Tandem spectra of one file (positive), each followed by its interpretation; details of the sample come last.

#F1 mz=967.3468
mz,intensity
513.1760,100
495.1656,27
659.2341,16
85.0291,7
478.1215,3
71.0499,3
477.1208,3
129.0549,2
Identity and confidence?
Not annotated. Observed at 5.2 min.

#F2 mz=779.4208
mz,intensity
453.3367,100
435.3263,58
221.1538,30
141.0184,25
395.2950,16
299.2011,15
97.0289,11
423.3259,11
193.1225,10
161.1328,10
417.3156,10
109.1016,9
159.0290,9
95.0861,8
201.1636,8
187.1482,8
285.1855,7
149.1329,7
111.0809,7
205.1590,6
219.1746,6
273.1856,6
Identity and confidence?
The ion is C41H63O14+. Confidence 0.97. Observed at 5.3 min.

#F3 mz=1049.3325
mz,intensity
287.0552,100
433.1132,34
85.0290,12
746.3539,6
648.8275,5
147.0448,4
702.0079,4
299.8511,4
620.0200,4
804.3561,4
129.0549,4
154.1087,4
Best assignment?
Ion C45H61O28+, likely [M+H]+ of C45H60O28; structure open. Class: Flavonoids. Confidence 0.97. Observed at 4.0 min.

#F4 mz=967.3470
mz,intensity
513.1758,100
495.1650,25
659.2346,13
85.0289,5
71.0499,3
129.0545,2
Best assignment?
Unassigned. Observed at 5.2 min.

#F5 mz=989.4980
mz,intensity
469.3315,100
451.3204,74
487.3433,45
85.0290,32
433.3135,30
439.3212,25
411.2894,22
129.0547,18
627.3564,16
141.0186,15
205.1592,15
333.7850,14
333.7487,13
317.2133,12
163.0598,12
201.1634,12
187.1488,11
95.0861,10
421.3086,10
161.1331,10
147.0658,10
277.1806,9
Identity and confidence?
Ion C48H77O21+, likely [M+H]+ of C48H76O21; structure open. Class: Prenol lipids. Confidence 0.94. Observed at 5.1 min.

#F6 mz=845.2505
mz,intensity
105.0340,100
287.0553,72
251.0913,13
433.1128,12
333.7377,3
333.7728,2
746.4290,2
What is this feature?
The ion is C40H45O20+. Class: Flavonoids. Confidence 0.99. Observed at 4.7 min.

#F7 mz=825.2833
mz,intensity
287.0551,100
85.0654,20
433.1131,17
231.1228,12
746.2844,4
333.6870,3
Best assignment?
Ion C38H49O20+, likely [M+H]+ of C38H48O20; structure open. Class: Flavonoids. Confidence 0.97. Observed at 4.7 min.

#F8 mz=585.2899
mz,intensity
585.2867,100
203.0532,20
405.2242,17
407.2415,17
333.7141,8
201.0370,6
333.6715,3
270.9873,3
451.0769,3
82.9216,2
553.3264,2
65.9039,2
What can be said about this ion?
Ion C27H46NaO12+, likely [M+Na]+ of C27H46O12; structure open. Class: Prenol lipids. Confidence 0.96. Observed at 4.8 min.

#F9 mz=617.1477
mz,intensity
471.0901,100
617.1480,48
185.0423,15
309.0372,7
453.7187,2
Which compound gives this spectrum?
[M+Na]+ of C27H30O15: Kaempferol-3-O-glucoside-7-O-rhamnoside, CC1OC(Oc2cc(O)c3c(=O)c(OC4OC(CO)C(O)C(O)C4O)c(-c4ccc(O)cc4)oc3c2)C(O)C(O)C1O, or an isomer much like it. Class: Flavonoids. Confidence 0.94. Observed at 4.1 min.
Structure candidates for C27H30O15 [M+Na]+, most likely first: Kaempferol-3-O-glucoside-7-O-rhamnoside, CC1OC(Oc2cc(O)c3c(=O)c(OC4OC(CO)C(O)C(O)C4O)c(-c4ccc(O)cc4)oc3c2)C(O)C(O)C1O, p=31% | kaempferol 3-O-rhamnoside-7-O-glucoside, CC1OC(Oc2c(-c3ccc(O)cc3)oc3cc(OC4OC(CO)C(O)C(O)C4O)cc(O)c3c2=O)C(O)C(O)C1O, p=11% | CC1OC(Oc2cc(O)cc3oc(-c4ccc(O)cc4)c(OC4OC(CO)C(O)C(O)C4O)c(=O)c23)C(O)C(O)C1O, p=3% | other, p=55%

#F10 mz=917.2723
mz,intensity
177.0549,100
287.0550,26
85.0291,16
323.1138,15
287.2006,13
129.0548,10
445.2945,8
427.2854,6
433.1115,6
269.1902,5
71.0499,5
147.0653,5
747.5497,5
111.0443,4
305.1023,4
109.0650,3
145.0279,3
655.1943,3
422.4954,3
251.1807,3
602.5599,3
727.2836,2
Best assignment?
The ion is C43H49O22+. Class: Flavonoids. Confidence 1.00. Observed at 4.7 min.

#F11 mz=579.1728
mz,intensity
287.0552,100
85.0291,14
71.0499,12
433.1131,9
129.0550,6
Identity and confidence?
[M+H]+, C27H30O14, c1(O)cc(OC2OC(C)C(O)C(O)C2O)cc2oc(-c3ccc(O)cc3)c(OC3OC(C)C(O)C(O)C3O)c(=O)c12, Kaempferitrin [level 2] No standard was run, so an isomer is possible. Class: Phenylpropanoids and polyketides / Flavonoids. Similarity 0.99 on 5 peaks. Observed at 4.0 min.

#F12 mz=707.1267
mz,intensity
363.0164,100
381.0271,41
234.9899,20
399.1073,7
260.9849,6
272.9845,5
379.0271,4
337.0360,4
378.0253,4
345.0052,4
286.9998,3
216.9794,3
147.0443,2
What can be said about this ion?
No confident match or formula. Observed at 4.1 min.

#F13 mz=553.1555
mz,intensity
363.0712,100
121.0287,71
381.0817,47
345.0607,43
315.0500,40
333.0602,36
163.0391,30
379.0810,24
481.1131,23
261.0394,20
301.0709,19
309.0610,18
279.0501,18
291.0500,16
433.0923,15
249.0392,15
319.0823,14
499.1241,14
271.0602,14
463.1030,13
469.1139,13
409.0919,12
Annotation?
Ion C25H29O14+, likely [M+H]+ of C25H28O14; structure open. Confidence 0.99. Observed at 3.9 min.

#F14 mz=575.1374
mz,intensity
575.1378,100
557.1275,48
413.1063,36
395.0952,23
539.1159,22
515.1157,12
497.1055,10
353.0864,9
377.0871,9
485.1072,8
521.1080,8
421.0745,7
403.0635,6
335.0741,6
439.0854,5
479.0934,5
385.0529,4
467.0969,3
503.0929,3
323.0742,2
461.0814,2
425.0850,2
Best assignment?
Ion C25H28NaO14+, likely [M+Na]+ of C25H28O14; structure open. Confidence 0.98. Observed at 3.9 min.

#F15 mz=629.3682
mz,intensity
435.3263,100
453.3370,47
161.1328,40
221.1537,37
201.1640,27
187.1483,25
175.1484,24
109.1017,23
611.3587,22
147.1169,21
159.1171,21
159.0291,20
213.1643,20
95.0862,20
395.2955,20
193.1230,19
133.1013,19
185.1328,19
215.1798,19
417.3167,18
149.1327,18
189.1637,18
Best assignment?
The ion is C36H53O9+. Confidence 0.95. Observed at 5.3 min.

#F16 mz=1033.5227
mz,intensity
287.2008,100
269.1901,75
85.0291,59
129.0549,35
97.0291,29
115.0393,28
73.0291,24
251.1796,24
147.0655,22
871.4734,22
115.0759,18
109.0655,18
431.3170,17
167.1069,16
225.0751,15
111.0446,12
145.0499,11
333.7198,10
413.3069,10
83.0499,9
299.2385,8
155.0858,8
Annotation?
The ion is C50H81O22+. Class: Steroids and steroid derivatives. Confidence 1.00. Observed at 4.7 min.

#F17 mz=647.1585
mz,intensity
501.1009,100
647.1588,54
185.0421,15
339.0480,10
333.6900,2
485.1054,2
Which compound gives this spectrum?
The ion is C28H32NaO16+. Confidence 1.00. Observed at 4.1 min.

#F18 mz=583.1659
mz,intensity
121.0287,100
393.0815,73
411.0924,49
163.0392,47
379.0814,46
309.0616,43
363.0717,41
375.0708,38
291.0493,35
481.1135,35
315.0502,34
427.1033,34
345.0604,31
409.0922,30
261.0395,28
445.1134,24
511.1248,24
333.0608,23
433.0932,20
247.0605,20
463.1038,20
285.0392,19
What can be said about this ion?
Ion C26H31O15+, likely [M+H]+ of C26H30O15; structure open. Confidence 0.99. Observed at 3.7 min.
Structure candidates for C26H30O15 [M+H]+, most likely first: O=C(CC(=O)c1c(O)c(C2OCC(O)C(O)C2O)c(O)c(C2OC(CO)C(O)C(O)C2O)c1O)c1ccc(O)cc1, p=13% | other, p=87%

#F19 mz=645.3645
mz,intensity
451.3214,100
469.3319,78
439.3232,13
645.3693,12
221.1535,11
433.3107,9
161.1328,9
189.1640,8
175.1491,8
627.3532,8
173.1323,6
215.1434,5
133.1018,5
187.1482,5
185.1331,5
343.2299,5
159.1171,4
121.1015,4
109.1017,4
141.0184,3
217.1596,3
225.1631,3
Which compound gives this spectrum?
The ion is C36H53O10+. Confidence 1.00. Observed at 5.3 min.

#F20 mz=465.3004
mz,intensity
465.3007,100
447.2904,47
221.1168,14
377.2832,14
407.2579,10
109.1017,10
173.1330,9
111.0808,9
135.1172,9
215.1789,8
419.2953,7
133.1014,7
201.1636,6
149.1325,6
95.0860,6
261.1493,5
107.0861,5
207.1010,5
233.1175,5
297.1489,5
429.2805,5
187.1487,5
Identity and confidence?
The ion is C30H41O4+. Confidence 0.99. Observed at 5.1 min.

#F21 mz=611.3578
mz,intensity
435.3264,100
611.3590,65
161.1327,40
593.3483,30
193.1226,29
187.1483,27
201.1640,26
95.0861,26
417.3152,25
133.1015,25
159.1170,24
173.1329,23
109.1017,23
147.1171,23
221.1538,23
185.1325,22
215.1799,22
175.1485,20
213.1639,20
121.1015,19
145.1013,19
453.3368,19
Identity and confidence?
The ion is C36H51O8+. This ion alone may not settle the call. Confidence 0.93. Possibly an in-source product of F15. Observed at 5.3 min.

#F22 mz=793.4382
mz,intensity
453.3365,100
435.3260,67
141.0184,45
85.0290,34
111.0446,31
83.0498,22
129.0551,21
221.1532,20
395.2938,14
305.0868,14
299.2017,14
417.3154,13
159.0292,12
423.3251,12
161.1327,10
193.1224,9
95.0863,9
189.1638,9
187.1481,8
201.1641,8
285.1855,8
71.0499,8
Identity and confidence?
The ion is C42H65O14+. Confidence 0.97. Observed at 5.2 min.

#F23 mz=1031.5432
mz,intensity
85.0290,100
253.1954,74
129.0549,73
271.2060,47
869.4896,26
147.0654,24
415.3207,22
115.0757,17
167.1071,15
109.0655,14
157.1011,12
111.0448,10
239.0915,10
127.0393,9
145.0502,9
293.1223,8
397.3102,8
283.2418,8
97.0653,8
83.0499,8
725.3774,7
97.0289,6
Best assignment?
The ion is C51H83O21+. Class: Steroids and steroid derivatives. Confidence 1.00. Observed at 5.0 min.
Structure candidates, most likely first: Protodioscin, CC(CCC1(O)OC2CC3C4CC=C5CC(OC6OC(CO)C(OC7OC(C)C(O)C(O)C7O)C(O)C6OC6OC(C)C(O)C(O)C6O)CCC5(C)C4CCC3(C)C2C1C)COC1OC(CO)C(O)C(O)C1O as [M+H-H2O]+, p=29% | Pseudoprotodioscin, CC1=C(CCC(C)COC2OC(CO)C(O)C(O)C2O)OC2CC3C4CC=C5CC(OC6OC(CO)C(OC7OC(C)C(O)C(O)C7O)C(O)C6OC6OC(C)C(O)C(O)C6O)CCC5(C)C4CCC3(C)C12 as [M+H]+, p=6% | CC(CCC1(O)OC2CC3C4CC=C5CC(OC6OC(CO)C(O)C(OC7OC(C)C(O)C(O)C7O)C6OC6OC(C)C(O)C(O)C6O)CCC5(C)C4CCC3(C)C2C1C)COC1OC(CO)C(O)C(O)C1O as [M+H-H2O]+, p=4% | other, p=61%

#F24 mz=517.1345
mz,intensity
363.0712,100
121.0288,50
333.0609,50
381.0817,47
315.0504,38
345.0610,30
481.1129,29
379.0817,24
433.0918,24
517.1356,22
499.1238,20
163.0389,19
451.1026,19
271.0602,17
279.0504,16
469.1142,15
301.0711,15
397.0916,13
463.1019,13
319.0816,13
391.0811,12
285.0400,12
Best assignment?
The ion is C25H25O12+. Confidence 0.99. Observed at 3.9 min.

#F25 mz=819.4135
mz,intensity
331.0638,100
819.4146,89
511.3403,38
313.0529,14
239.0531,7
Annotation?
Ion C41H64NaO15+, likely [M+Na]+ of C41H64O15; structure open. Confidence 0.99. Observed at 5.3 min.

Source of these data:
Sample origin: Melilotus officinalis
Instrument: Orbitrap Fusion
Material: flower
Setting: botanical garden, adult live plants
Data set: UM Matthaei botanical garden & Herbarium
Keywords: Plant peptides
